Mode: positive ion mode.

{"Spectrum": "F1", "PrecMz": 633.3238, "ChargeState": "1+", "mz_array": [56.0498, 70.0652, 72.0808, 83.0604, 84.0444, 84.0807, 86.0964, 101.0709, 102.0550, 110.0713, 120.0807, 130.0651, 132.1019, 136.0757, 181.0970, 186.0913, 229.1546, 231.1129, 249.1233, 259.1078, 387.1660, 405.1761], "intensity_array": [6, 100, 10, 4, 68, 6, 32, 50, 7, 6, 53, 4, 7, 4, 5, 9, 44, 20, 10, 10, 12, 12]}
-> C30H45N6O9+; most likely C30H44N6O9 as [M+H]+. No structure assigned. Class: Polypeptides. Estimated probability 0.99. tR 2.3 min.
Annotated peaks: 56.0498: C3H6N+; 70.0652: C4H8N+; 72.0808: C4H10N+; 83.0604: C4H7N2+; 84.0444: C4H6NO+; 84.0807: C5H10N+; 86.0964: C5H12N+; 101.0709: C4H9N2O+; 102.0550: C4H8NO2+; 110.0713: C5H8N3+; 120.0807: C8H10N+; 130.0651: C9H8N+; 132.1019: C6H14NO2+; 136.0757: C8H10NO+; 181.0970: C9H13N2O2+; 186.0913: C12H12NO+; 229.1546: C11H21N2O3+; 231.1129: C13H15N2O2+; 249.1233: C13H17N2O3+; 259.1078: C14H15N2O3+; 405.1761: C19H25N4O6+

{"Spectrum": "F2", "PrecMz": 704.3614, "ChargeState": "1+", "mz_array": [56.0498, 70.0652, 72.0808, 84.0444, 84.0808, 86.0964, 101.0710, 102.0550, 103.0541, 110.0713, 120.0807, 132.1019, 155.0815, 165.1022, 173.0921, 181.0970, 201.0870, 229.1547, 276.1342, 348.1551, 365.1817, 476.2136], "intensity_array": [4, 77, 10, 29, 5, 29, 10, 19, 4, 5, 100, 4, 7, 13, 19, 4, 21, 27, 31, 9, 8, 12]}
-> C33H50N7O10+; most likely C33H49N7O10 as [M+H]+. No structure assigned. Estimated probability 0.94. tR 2.3 min.
Annotated peaks: 70.0652: C4H8N+; 72.0808: C4H10N+; 84.0444: C4H6NO+; 84.0808: C5H10N+; 86.0964: C5H12N+; 101.0710: C4H9N2O+; 102.0550: C4H8NO2+; 110.0713: C5H8N3+; 120.0807: C8H10N+; 132.1019: C6H14NO2+; 155.0815: C7H11N2O2+; 165.1022: C9H13N2O+; 173.0921: C7H13N2O3+; 201.0870: C8H13N2O4+; 229.1547: C11H21N2O3+; 276.1342: C14H18N3O3+; 348.1551: C17H22N3O5+; 476.2136: C22H30N5O7+

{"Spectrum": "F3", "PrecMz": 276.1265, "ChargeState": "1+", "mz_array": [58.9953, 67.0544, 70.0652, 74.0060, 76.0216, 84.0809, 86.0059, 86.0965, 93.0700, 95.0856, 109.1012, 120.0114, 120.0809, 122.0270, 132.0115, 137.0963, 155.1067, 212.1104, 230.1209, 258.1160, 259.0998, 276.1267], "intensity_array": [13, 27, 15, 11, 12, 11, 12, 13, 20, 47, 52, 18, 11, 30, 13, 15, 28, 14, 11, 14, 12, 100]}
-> Tentative composition C12H22NO4S+. Estimated probability 0.88. tR 2.4 min.
Annotated peaks: 58.9953: C2H3S+; 67.0544: C5H7+; 70.0652: C4H8N+; 74.0060: C2H4NS+; 76.0216: C2H6NS+; 84.0809: C5H10N+; 86.0059: C3H4NS+; 86.0965: C5H12N+; 93.0700: C7H9+; 95.0856: C7H11+; 109.1012: C8H13+; 120.0114: C3H6NO2S+; 120.0809: C8H10N+; 122.0270: C3H8NO2S+; 132.0115: C4H6NO2S+; 137.0963: C9H13O+; 155.1067: C9H15O2+; 212.1104: C11H18NOS+ loss of CH2O2 + H2O; 230.1209: C11H20NO2S+ loss of CH2O2; 258.1160: C12H20NO3S+ loss of H2O; 259.0998: C12H19O4S+ loss of NH3; 276.1267: precursor

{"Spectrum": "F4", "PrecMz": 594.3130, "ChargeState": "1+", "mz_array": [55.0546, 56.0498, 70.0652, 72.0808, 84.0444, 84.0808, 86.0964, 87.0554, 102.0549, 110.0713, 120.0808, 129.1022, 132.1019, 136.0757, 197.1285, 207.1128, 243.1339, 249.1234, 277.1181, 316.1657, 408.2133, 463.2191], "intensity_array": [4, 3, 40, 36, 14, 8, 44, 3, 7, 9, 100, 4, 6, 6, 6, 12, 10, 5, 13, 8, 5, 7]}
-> C28H44N5O9+; most likely C28H43N5O9 as [M+H]+. No structure assigned. Class: Carboxylic acids and derivatives. Estimated probability 0.97. tR 2.4 min.
Annotated peaks: 70.0652: C4H8N+; 72.0808: C4H10N+; 84.0444: C4H6NO+; 84.0808: C5H10N+; 86.0964: C5H12N+; 102.0549: C4H8NO2+; 110.0713: C5H8N3+; 120.0808: C8H10N+; 129.1022: C6H13N2O+; 132.1019: C6H14NO2+; 136.0757: C8H10NO+; 197.1285: C10H17N2O2+; 207.1128: C11H15N2O2+; 243.1339: C11H19N2O4+; 249.1234: C13H17N2O3+; 277.1181: C14H17N2O4+; 316.1657: C17H22N3O3+; 408.2133: C20H30N3O6+; 463.2191: C22H31N4O7+

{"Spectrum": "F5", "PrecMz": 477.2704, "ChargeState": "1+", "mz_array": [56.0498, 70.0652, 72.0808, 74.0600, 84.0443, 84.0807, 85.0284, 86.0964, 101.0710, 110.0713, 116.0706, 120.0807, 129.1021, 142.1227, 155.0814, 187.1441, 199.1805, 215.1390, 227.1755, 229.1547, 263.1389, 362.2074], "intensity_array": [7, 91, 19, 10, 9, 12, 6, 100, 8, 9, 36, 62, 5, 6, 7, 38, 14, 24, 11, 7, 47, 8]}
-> C24H37N4O6+; most likely C24H36N4O6 as [M+H]+. No structure assigned. Estimated probability 0.98. tR 2.4 min.
Annotated peaks: 56.0498: C3H6N+; 70.0652: C4H8N+; 72.0808: C4H10N+; 74.0600: C3H8NO+; 84.0443: C4H6NO+; 84.0807: C5H10N+; 85.0284: C4H5O2+; 86.0964: C5H12N+; 101.0710: C4H9N2O+; 110.0713: C5H8N3+; 116.0706: C5H10NO2+; 120.0807: C8H10N+; 129.1021: C6H13N2O+; 142.1227: C8H16NO+; 155.0814: C7H11N2O2+; 187.1441: C9H19N2O2+; 199.1805: C11H23N2O+; 215.1390: C10H19N2O3+; 227.1755: C12H23N2O2+; 229.1547: C11H21N2O3+; 263.1389: C14H19N2O3+; 362.2074: C19H28N3O4+

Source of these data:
MS platform: Q Exactive
Preparation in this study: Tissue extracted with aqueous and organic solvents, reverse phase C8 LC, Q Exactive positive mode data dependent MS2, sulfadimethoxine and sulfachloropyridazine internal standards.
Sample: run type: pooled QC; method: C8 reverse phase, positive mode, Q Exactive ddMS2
Dataset: Mice GIMap Small-Intestine Positive
